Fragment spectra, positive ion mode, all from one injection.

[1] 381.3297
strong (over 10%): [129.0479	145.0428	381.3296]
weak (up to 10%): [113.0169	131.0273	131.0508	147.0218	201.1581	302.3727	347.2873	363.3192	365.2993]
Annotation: Not annotated. It comes off at 5.5 min.

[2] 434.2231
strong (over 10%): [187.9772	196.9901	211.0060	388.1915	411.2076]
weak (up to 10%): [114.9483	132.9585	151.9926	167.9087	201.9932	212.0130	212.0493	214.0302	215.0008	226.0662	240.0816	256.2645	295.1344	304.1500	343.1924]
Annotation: Unknown. It comes off at 5.8 min.

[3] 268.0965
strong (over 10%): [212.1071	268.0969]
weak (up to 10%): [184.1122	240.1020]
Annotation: Composition C16H14NO3+; not identified further. Likely class: Coumarins and derivatives. It comes off at 5.6 min.
Annotated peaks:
268.0969 C16H14NO3+ (precursor)
240.1020 C15H14NO2+
212.1071 C14H14NO+
184.1122 C13H14N+
Ranked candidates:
30% Coumarin 343, O=C(O)c1cc2cc3c4c(c2oc1=O)CCCN4CCC3 as [M+H-H2O]+
4% Cc1cc(=O)oc2c1c(=O)n1c3c(cccc23)CCC1 as [M+H]+
66% not listed

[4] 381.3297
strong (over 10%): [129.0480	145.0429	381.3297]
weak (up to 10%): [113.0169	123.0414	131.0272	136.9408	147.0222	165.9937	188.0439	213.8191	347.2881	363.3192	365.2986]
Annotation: Not annotated. It comes off at 5.6 min.

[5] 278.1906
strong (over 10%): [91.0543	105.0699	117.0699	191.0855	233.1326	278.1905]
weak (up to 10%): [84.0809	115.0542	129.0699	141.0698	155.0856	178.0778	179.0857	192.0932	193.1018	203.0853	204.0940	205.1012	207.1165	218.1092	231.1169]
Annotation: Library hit: Amitriptyline; C20H23N; [M+H]+; c1cccc2c1CCc1ccccc1C2=CCCN(C)C. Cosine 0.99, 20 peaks. It comes off at 5.5 min.
Annotated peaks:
278.1905 C20H24N+ (precursor)
233.1326 C18H17+
218.1092 C17H14+•
207.1165 C16H15+ (*C=C1c2ccccc2CCc2ccccc21)
205.1012 C16H13+ (*C=C1c2ccccc2CCc2ccccc21)
193.1018 C15H13+
191.0855 C15H11+
179.0857 C14H11+
155.0856 C12H11+
141.0698 C11H9+
129.0699 C10H9+
117.0699 C9H9+
115.0542 C9H7+
105.0699 C8H9+
91.0543 C7H7+ benzyl/tropylium
84.0809 C5H10N+

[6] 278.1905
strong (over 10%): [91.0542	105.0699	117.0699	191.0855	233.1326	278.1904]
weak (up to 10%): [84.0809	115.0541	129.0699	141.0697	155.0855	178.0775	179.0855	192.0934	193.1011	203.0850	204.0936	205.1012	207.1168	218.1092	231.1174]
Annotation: Neutral formula C20H23N ([M+H]+); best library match Amitriptyline, SMILES CN(C)CCC=C1c2ccccc2CCc2ccccc21. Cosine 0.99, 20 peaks. It comes off at 5.3 min.
Annotated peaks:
278.1904 C20H24N+ (precursor)
233.1326 C18H17+
218.1092 C17H14+•
207.1168 C16H15+ (*C=C1c2ccccc2CCc2ccccc21)
205.1012 C16H13+ (*C=C1c2ccccc2CCc2ccccc21)
193.1011 C15H13+
191.0855 C15H11+
179.0855 C14H11+
155.0855 C12H11+
141.0697 C11H9+
129.0699 C10H9+
117.0699 C9H9+
115.0541 C9H7+
105.0699 C8H9+
91.0542 C7H7+ benzyl/tropylium
84.0809 C5H10N+

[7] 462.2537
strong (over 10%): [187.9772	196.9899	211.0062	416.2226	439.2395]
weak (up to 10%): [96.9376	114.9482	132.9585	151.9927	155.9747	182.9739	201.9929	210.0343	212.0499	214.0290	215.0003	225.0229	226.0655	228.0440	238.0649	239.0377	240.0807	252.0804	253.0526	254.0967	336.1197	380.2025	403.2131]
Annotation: Unknown. It comes off at 5.7 min.

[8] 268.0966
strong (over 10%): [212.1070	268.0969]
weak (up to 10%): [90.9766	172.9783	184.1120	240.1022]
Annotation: Composition C16H14NO3+; not identified further. It comes off at 5.7 min.
Annotated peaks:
268.0969 C16H14NO3+ (precursor)
240.1022 C15H14NO2+
212.1070 C14H14NO+
184.1120 C13H14N+
Ranked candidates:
30% Coumarin 343, O=C(O)c1cc2cc3c4c(c2oc1=O)CCCN4CCC3 as [M+H-H2O]+
4% Cc1cc(=O)oc2c1c(=O)n1c3c(cccc23)CCC1 as [M+H]+
66% not listed

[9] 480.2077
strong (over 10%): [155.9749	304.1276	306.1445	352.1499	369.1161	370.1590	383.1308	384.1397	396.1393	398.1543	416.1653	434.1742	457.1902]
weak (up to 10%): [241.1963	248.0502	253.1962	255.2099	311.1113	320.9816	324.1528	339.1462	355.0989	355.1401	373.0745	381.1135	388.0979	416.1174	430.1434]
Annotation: Unknown. It comes off at 5.3 min.

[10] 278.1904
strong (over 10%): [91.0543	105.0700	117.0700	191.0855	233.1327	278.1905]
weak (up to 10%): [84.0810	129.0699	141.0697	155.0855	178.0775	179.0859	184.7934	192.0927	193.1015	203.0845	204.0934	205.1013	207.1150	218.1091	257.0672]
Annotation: Amitriptyline, C20H23N, [M+H]+, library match (level 2). SMILES CN(C)CCC=C1c2ccccc2CCc2ccccc21. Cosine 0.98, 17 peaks. It comes off at 5.7 min.
Annotated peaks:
278.1905 C20H24N+ (precursor)
233.1327 C18H17+
218.1091 C17H14+•
205.1013 C16H13+ (*C=C1c2ccccc2CCc2ccccc21)
193.1015 C15H13+
191.0855 C15H11+
179.0859 C14H11+
155.0855 C12H11+
141.0697 C11H9+
129.0699 C10H9+
117.0700 C9H9+
105.0700 C8H9+
91.0543 C7H7+ benzyl/tropylium
84.0810 C5H10N+

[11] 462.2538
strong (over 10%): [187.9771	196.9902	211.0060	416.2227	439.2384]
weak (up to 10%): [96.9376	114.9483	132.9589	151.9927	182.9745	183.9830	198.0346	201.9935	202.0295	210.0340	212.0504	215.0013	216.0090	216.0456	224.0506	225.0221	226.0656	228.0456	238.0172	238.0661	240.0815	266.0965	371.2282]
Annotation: Not annotated. It comes off at 5.9 min.

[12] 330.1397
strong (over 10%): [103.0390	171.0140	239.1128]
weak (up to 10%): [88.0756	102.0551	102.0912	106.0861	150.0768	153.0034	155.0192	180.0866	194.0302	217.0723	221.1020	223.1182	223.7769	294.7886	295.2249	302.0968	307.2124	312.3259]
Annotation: Unassigned. It comes off at 5.9 min.

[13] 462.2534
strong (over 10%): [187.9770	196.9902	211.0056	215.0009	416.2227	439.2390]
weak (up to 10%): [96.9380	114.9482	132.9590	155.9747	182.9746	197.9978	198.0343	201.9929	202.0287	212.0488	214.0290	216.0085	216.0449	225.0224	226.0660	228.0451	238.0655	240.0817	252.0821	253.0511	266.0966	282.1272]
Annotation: No annotation. It comes off at 5.8 min.

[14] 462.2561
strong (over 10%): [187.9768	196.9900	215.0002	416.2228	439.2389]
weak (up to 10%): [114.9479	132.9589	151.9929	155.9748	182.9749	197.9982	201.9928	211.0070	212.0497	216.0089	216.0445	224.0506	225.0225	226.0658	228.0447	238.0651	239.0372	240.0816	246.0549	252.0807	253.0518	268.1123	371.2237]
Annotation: No annotation. It comes off at 5.8 min.

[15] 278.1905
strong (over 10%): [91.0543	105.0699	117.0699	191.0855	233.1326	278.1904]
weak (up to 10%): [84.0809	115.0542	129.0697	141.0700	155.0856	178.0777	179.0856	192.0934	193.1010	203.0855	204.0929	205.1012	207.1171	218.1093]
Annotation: C20H23N, seen as [M+H]+. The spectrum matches Amitriptyline, CN(C)CCC=C1c2ccccc2CCc2ccccc21 (MSI level 2). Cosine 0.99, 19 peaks. It comes off at 5.4 min.
Annotated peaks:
278.1904 C20H24N+ (precursor)
233.1326 C18H17+
218.1093 C17H14+•
207.1171 C16H15+ (*C=C1c2ccccc2CCc2ccccc21)
205.1012 C16H13+ (*C=C1c2ccccc2CCc2ccccc21)
193.1010 C15H13+
191.0855 C15H11+
179.0856 C14H11+
155.0856 C12H11+
141.0700 C11H9+
129.0697 C10H9+
117.0699 C9H9+
115.0542 C9H7+
105.0699 C8H9+
91.0543 C7H7+ benzyl/tropylium
84.0809 C5H10N+

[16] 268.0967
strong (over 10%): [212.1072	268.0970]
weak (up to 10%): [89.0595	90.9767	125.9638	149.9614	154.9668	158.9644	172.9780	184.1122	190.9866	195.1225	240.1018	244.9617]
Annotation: Composition C16H14NO3+; not identified further. It comes off at 5.8 min.
Annotated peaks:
268.0970 C16H14NO3+ (precursor)
240.1018 C15H14NO2+
212.1072 C14H14NO+
184.1122 C13H14N+
Ranked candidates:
30% Coumarin 343, O=C(O)c1cc2cc3c4c(c2oc1=O)CCCN4CCC3 as [M+H-H2O]+
4% CCN1C(=Cc2c(O)c(=O)c2=O)C=Cc2ccccc21 as [M+H]+
66% not listed

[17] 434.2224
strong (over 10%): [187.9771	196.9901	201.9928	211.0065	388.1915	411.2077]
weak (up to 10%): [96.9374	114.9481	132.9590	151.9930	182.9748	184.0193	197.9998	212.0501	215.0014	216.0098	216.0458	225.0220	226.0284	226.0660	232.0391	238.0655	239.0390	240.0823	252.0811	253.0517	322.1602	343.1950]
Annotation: Unknown. It comes off at 5.8 min.

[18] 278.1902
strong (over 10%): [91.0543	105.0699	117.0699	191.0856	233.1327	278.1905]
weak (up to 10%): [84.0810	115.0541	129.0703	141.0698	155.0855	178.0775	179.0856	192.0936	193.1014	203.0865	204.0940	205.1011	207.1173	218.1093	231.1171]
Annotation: C20H23N, seen as [M+H]+. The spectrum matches Amitriptyline, CN(C)CCC=C1c2ccccc2CCc2ccccc21 (MSI level 2). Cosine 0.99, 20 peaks. It comes off at 5.8 min.
Annotated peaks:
278.1905 C20H24N+ (precursor)
233.1327 C18H17+
218.1093 C17H14+•
207.1173 C16H15+ (*C=C1c2ccccc2CCc2ccccc21)
205.1011 C16H13+ (*C=C1c2ccccc2CCc2ccccc21)
193.1014 C15H13+
191.0856 C15H11+
179.0856 C14H11+
155.0855 C12H11+
141.0698 C11H9+
129.0703 C10H9+
117.0699 C9H9+
115.0541 C9H7+
105.0699 C8H9+
91.0543 C7H7+ benzyl/tropylium
84.0810 C5H10N+

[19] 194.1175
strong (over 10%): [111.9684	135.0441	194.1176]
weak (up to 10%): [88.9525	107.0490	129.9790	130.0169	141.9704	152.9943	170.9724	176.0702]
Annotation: Composition C11H16NO2+; not identified further. It comes off at 5.3 min.
Annotated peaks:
194.1176 C11H16NO2+ (precursor)
135.0441 C8H7O2+
107.0490 C7H7O+
Ranked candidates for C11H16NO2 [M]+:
37% (4-carboxyphenyl)methyl-trimethylazanium, C[N+](C)(C)Cc1ccc(C(=O)O)cc1
63% not listed

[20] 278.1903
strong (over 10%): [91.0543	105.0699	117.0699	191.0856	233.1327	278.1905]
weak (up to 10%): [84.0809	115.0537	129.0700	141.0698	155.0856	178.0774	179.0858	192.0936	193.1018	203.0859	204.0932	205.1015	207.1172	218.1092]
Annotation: C20H23N, seen as [M+H]+. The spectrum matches Amitriptyline, CN(C)CCC=C1c2ccccc2CCc2ccccc21 (MSI level 2). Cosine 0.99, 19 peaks. It comes off at 5.9 min.
Annotated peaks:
278.1905 C20H24N+ (precursor)
233.1327 C18H17+
218.1092 C17H14+•
207.1172 C16H15+ (*C=C1c2ccccc2CCc2ccccc21)
205.1015 C16H13+ (*C=C1c2ccccc2CCc2ccccc21)
193.1018 C15H13+
191.0856 C15H11+
179.0858 C14H11+
155.0856 C12H11+
141.0698 C11H9+
129.0700 C10H9+
117.0699 C9H9+
115.0537 C9H7+
105.0699 C8H9+
91.0543 C7H7+ benzyl/tropylium
84.0809 C5H10N+

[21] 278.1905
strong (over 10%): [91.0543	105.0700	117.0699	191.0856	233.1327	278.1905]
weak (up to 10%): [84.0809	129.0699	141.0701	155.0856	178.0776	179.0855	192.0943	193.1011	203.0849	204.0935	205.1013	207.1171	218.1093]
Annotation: Level 2: Amitriptyline | C20H23N | [M+H]+ | CN(C)CCC=C1c2ccccc2CCc2ccccc21. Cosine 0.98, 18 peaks. It comes off at 5.4 min.
Annotated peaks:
278.1905 C20H24N+ (precursor)
233.1327 C18H17+
218.1093 C17H14+•
207.1171 C16H15+ (*C=C1c2ccccc2CCc2ccccc21)
205.1013 C16H13+ (*C=C1c2ccccc2CCc2ccccc21)
193.1011 C15H13+
191.0856 C15H11+
179.0855 C14H11+
155.0856 C12H11+
141.0701 C11H9+
129.0699 C10H9+
117.0699 C9H9+
105.0700 C8H9+
91.0543 C7H7+ benzyl/tropylium
84.0809 C5H10N+

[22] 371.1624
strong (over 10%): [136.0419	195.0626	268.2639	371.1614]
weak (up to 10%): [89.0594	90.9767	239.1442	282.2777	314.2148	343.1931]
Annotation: Unassigned. It comes off at 5.8 min.

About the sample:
Mass spectrometer: Q Exactive
Study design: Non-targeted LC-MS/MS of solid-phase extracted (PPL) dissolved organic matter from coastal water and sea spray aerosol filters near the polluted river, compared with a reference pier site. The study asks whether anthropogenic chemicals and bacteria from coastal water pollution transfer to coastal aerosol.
Run type: pooled QC
Dataset: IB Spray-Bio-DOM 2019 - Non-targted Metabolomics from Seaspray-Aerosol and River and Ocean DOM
